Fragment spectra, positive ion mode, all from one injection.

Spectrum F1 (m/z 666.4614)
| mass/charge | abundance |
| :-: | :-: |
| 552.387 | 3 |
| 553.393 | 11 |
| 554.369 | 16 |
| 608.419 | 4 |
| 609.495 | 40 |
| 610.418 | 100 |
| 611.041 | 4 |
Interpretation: Unassigned. Eluted at 20.9 min.

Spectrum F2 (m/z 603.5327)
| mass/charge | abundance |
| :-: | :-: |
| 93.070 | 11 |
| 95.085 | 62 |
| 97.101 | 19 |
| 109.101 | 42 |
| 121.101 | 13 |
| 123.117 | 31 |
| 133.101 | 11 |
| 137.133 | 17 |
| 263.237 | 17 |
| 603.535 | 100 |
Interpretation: C39H71O4+; most likely C39H72O5 as [M+H-H2O]+. No structure assigned. Class: Glycerolipids. Eluted at 21.1 min.
Annotated peaks: 603.535 precursor; 263.237 C18H31O+; 137.133 C10H17+; 133.101 C10H13+; 123.117 C9H15+; 121.101 C9H13+; 109.101 C8H13+; 97.101 C7H13+; 95.085 C7H11+; 93.070 C7H9+

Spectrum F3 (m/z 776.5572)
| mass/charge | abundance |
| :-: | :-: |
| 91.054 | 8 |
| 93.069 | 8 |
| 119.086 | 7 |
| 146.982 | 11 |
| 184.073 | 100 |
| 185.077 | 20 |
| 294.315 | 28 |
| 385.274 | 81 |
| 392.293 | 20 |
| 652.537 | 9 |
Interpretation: Composition C45H79NO7P+; not identified further. Class: Glycerophospholipids. Eluted at 21.2 min.
Annotated peaks: 385.274 C25H37O3+; 294.315 C20H40N+; 184.073 C5H15NO4P+; 119.086 C9H11+; 93.069 C7H9+; 91.054 C7H7+

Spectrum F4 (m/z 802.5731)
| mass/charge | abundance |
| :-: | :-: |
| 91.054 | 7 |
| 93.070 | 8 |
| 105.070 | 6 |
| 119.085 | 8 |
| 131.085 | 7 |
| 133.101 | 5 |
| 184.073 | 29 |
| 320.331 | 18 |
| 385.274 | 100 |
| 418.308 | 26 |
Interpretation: Composition C47H81NO7P+; not identified further. Class: Glycerophospholipids. Eluted at 21.3 min.
Annotated peaks: 418.308 C22H45NO4P+; 385.274 C25H37O3+; 320.331 C22H42N+; 184.073 C5H15NO4P+; 133.101 C10H13+; 131.085 C10H11+; 119.085 C9H11+; 105.070 C8H9+; 93.070 C7H9+; 91.054 C7H7+

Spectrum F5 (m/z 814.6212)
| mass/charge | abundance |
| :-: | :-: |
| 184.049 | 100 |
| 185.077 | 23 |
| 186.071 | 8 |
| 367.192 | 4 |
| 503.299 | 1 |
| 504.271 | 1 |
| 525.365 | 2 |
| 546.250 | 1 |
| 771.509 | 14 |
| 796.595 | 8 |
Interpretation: Unassigned. Eluted at 21.3 min.

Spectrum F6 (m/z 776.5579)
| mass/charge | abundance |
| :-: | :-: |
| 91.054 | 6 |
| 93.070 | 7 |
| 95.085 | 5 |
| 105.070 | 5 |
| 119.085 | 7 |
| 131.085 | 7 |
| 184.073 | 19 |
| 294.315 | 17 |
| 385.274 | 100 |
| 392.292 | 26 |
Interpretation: Composition C45H79NO7P+; not identified further. Class: Glycerophospholipids. Eluted at 21.4 min.
Annotated peaks: 392.292 C20H43NO4P+; 385.274 C25H37O3+; 294.315 C20H40N+; 184.073 C5H15NO4P+; 131.085 C10H11+; 119.085 C9H11+; 105.070 C8H9+; 95.085 C7H11+; 93.070 C7H9+; 91.054 C7H7+

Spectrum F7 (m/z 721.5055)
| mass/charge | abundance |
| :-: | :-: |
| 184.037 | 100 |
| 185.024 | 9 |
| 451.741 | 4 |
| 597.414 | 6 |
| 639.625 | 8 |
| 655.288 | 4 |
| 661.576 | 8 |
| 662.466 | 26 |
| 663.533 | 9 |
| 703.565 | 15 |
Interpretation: Not annotated. Eluted at 21.4 min.

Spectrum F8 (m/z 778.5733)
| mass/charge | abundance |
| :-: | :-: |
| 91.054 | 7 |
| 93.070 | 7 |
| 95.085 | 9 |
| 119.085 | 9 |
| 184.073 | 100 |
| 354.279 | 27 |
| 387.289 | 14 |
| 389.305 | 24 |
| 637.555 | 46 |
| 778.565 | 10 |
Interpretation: Composition C45H81NO7P+; not identified further. Class: Glycerophospholipids. Eluted at 21.5 min.
Annotated peaks: 778.565 precursor; 637.555 C43H73O3+ loss of C2H8NO4P; 389.305 C25H41O3+; 387.289 C25H39O3+; 354.279 C24H36NO+; 184.073 C5H15NO4P+; 119.085 C9H11+; 95.085 C7H11+; 93.070 C7H9+; 91.054 C7H7+

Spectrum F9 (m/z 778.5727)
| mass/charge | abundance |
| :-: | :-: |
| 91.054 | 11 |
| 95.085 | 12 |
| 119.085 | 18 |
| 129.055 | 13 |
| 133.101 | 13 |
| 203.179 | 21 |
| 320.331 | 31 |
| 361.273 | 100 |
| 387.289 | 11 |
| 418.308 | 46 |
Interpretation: Composition C45H81NO7P+; not identified further. Eluted at 21.7 min.
Annotated peaks: 418.308 C22H45NO4P+; 387.289 C25H39O3+; 361.273 C23H37O3+; 320.331 C22H42N+; 203.179 C15H23+; 133.101 C10H13+; 129.055 C6H9O3+; 119.085 C9H11+; 95.085 C7H11+; 91.054 C7H7+

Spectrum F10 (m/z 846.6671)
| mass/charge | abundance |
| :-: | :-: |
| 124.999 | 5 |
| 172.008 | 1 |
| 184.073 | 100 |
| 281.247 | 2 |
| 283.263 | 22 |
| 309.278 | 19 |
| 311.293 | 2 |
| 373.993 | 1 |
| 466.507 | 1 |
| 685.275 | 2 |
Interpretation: Unassigned. Eluted at 21.8 min.

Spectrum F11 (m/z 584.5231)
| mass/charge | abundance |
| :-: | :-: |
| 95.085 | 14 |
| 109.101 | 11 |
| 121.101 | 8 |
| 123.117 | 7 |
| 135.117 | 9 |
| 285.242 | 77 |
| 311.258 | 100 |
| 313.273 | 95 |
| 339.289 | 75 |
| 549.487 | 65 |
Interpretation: Fragments are those of a diacylglycerol. Mass fits DG 32:1, C35H66O5, as [M+NH4]+. Eluted at 21.9 min.
Annotated peaks: 549.487 C35H65O4+ loss of H2O + NH3; 339.289 C21H39O3+; 313.273 C19H37O3+; 311.258 C19H35O3+; 285.242 C17H33O3+; 135.117 C10H15+; 123.117 C9H15+; 121.101 C9H13+; 109.101 C8H13+; 95.085 C7H11+

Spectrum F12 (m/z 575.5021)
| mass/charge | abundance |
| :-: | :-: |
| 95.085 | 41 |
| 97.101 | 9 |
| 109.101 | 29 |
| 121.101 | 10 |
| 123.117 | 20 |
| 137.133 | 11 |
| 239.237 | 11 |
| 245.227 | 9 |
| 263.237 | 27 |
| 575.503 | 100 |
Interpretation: Composition C37H67O4+; not identified further. Class: Glycerolipids. Eluted at 22.2 min.
Annotated peaks: 575.503 precursor; 263.237 C18H31O+; 245.227 C18H29+; 239.237 C16H31O+; 137.133 C10H17+; 123.117 C9H15+; 121.101 C9H13+; 109.101 C8H13+; 97.101 C7H13+; 95.085 C7H11+

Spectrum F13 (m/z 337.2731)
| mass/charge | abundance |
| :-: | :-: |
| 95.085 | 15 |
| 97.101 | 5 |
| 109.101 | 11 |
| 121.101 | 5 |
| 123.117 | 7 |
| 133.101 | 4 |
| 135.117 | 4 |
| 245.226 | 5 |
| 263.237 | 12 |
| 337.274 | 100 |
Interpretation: Composition C21H37O3+; not identified further. Eluted at 22.2 min.
Annotated peaks: 337.274 precursor; 263.237 C18H31O+ loss of C3H6O2; 245.226 C18H29+ loss of C3H8O3; 135.117 C10H15+; 133.101 C10H13+; 123.117 C9H15+; 121.101 C9H13+; 109.101 C8H13+; 97.101 C7H13+; 95.085 C7H11+

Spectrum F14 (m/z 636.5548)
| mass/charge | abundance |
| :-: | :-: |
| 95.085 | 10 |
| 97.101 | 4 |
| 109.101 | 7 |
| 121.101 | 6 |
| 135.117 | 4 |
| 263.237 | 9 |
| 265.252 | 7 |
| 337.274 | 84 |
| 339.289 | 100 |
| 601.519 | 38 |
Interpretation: Lipid: DG 18:1_18:2 (C39H70O5, [M+NH4]+). Eluted at 22.4 min.
Annotated peaks: 601.519 C39H69O4+ loss of H2O + NH3; 339.289 C21H39O3+; 337.274 C21H37O3+; 265.252 C18H33O+; 263.237 C18H31O+; 135.117 C10H15+; 121.101 C9H13+; 109.101 C8H13+; 97.101 C7H13+; 95.085 C7H11+

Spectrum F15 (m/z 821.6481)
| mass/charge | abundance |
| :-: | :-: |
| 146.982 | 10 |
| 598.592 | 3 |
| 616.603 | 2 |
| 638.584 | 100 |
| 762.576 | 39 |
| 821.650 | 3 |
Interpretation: C46H91N2NaO6P+; most likely C46H91N2O6P as [M+Na]+. No structure assigned. Eluted at 22.4 min.
Annotated peaks: 821.650 precursor; 762.576 C43H82NNaO6P+ loss of C3H9N; 146.982 C2H5NaO4P+

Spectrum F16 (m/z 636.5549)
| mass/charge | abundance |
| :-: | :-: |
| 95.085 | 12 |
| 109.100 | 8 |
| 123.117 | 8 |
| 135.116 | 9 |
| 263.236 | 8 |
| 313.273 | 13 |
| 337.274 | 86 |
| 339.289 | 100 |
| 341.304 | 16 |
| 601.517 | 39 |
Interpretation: Fragments are those of a diacylglycerol. Mass fits DG 18:1_18:2, C39H70O5, as [M+NH4]+. Eluted at 22.5 min.
Annotated peaks: 601.517 C39H69O4+ loss of H2O + NH3; 341.304 C21H41O3+; 339.289 C21H39O3+; 337.274 C21H37O3+; 313.273 C19H37O3+; 263.236 C18H31O+; 135.116 C10H15+; 123.117 C9H15+; 109.100 C8H13+; 95.085 C7H11+

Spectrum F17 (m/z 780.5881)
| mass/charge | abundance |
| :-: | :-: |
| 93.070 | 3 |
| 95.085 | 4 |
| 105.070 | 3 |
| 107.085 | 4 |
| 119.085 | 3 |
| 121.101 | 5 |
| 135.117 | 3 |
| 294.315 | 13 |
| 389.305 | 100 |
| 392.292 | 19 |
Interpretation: Composition C45H83NO7P+; not identified further. Class: Glycerophospholipids. Eluted at 22.6 min.
Annotated peaks: 392.292 C20H43NO4P+; 389.305 C25H41O3+; 294.315 C20H40N+; 121.101 C9H13+; 95.085 C7H11+

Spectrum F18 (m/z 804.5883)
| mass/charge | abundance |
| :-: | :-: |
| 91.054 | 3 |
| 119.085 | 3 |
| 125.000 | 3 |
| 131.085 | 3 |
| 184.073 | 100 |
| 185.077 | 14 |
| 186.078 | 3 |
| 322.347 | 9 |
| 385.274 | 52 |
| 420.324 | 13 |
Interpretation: Composition C47H83NO7P+; not identified further. Class: Glycerophospholipids. Eluted at 22.6 min.
Annotated peaks: 420.324 C22H47NO4P+; 385.274 C25H37O3+; 322.347 C22H44N+; 184.073 C5H15NO4P+

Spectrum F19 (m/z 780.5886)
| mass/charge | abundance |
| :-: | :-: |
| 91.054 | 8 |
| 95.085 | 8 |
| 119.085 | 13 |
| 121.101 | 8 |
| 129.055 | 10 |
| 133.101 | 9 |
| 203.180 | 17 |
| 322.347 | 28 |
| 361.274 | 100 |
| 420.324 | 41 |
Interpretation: Composition C45H83NO7P+; not identified further. Class: Glycerophospholipids. Eluted at 22.9 min.
Annotated peaks: 361.274 C23H37O3+; 322.347 C22H44N+; 203.180 C15H23+; 133.101 C10H13+; 129.055 C6H9O3+; 121.101 C9H13+; 119.085 C9H11+; 95.085 C7H11+; 91.054 C7H7+

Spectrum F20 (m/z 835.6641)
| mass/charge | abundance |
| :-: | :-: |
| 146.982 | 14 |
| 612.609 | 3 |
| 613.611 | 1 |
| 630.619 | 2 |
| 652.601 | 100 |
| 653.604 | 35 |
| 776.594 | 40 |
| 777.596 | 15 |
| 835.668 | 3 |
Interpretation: C47H93N2NaO6P+; most likely C47H93N2O6P as [M+Na]+. No structure assigned. Class: Sphingolipids. Eluted at 22.9 min.
Annotated peaks: 835.668 precursor; 776.594 C44H84NNaO6P+ loss of C3H9N; 146.982 C2H5NaO4P+

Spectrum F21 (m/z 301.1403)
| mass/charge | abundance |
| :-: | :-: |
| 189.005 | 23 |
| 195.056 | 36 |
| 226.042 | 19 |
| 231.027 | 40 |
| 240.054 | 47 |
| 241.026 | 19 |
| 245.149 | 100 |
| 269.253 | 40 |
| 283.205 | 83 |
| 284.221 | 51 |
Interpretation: Unknown. Eluted at 22.9 min.

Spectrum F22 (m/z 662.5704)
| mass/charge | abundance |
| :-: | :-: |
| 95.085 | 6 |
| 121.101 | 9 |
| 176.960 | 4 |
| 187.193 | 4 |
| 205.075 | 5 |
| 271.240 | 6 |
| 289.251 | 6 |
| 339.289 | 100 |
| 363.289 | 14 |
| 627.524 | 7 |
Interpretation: C41H76NO5+; most likely C41H72O5 as [M+NH4]+. No structure assigned. Class: Glycerolipids. Eluted at 22.9 min.
Annotated peaks: 363.289 C23H39O3+; 339.289 C21H39O3+; 121.101 C9H13+; 95.085 C7H11+

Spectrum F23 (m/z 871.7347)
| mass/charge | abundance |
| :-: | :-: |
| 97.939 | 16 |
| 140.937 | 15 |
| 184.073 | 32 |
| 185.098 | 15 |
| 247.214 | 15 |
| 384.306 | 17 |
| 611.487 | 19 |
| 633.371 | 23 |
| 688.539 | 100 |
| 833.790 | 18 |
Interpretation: Not annotated. Eluted at 23.0 min.

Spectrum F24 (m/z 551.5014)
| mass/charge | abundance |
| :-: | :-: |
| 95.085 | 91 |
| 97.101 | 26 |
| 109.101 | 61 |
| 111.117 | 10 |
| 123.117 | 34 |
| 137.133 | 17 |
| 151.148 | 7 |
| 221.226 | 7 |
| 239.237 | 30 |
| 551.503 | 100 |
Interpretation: Composition C35H67O4+; not identified further. Class: Glycerolipids. Eluted at 23.0 min.
Annotated peaks: 551.503 precursor; 239.237 C16H31O+; 221.226 C16H29+; 151.148 C11H19+; 137.133 C10H17+; 123.117 C9H15+; 111.117 C8H15+; 109.101 C8H13+; 97.101 C7H13+; 95.085 C7H11+

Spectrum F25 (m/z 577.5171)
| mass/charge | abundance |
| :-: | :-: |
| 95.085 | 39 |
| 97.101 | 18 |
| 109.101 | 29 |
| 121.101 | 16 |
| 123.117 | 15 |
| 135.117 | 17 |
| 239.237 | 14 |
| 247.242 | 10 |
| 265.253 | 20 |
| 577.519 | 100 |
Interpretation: Composition C37H69O4+; not identified further. Class: Glycerolipids. Eluted at 23.0 min.
Annotated peaks: 577.519 precursor; 265.253 C18H33O+; 247.242 C18H31+; 239.237 C16H31O+; 135.117 C10H15+; 123.117 C9H15+; 121.101 C9H13+; 109.101 C8H13+; 97.101 C7H13+; 95.085 C7H11+

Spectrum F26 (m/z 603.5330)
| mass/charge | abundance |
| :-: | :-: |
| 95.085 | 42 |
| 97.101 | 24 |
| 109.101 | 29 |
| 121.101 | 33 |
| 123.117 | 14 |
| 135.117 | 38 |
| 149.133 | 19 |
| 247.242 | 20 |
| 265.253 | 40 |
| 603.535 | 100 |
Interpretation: C39H71O4+; most likely C39H72O5 as [M+H-H2O]+. No structure assigned. Eluted at 23.1 min.
Annotated peaks: 603.535 precursor; 265.253 C18H33O+; 247.242 C18H31+; 149.133 C11H17+; 135.117 C10H15+; 123.117 C9H15+; 121.101 C9H13+; 109.101 C8H13+; 97.101 C7H13+; 95.085 C7H11+

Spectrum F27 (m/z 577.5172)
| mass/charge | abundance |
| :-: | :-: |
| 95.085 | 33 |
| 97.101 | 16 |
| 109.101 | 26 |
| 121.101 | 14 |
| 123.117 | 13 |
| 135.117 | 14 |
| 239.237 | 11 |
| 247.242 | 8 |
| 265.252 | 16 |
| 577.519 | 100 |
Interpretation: Composition C37H69O4+; not identified further. Class: Glycerolipids. Eluted at 23.2 min.
Annotated peaks: 577.519 precursor; 265.252 C18H33O+; 247.242 C18H31+; 239.237 C16H31O+; 135.117 C10H15+; 123.117 C9H15+; 121.101 C9H13+; 109.101 C8H13+; 97.101 C7H13+; 95.085 C7H11+

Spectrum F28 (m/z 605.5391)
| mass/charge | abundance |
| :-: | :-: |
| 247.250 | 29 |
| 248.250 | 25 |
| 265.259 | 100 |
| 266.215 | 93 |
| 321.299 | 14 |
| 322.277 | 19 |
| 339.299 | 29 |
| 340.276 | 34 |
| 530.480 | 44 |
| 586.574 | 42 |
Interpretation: No annotation. Eluted at 23.2 min.

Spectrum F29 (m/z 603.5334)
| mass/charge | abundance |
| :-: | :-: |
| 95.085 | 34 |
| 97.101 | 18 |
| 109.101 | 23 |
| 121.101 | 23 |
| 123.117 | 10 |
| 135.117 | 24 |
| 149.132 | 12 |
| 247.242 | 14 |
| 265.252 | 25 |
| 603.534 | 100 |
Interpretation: C39H71O4+; most likely C39H72O5 as [M+H-H2O]+. No structure assigned. Class: Glycerolipids. Eluted at 23.3 min.
Annotated peaks: 603.534 precursor; 265.252 C18H33O+; 247.242 C18H31+; 149.132 C11H17+; 135.117 C10H15+; 123.117 C9H15+; 121.101 C9H13+; 109.101 C8H13+; 97.101 C7H13+; 95.085 C7H11+

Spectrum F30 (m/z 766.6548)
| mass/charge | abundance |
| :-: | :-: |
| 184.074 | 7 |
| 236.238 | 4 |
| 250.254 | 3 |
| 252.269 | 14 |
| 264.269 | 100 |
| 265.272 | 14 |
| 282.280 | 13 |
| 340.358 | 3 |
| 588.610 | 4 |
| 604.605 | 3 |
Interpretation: C46H88NO7+; most likely C46H89NO8 as [M+H-H2O]+. No structure assigned. Class: Sphingolipids. Eluted at 23.3 min.
Annotated peaks: 588.610 C40H78NO+ loss of C6H10O6; 282.280 C18H36NO+; 264.269 C18H34N+; 252.269 C17H34N+

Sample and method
Source: Homo sapiens
This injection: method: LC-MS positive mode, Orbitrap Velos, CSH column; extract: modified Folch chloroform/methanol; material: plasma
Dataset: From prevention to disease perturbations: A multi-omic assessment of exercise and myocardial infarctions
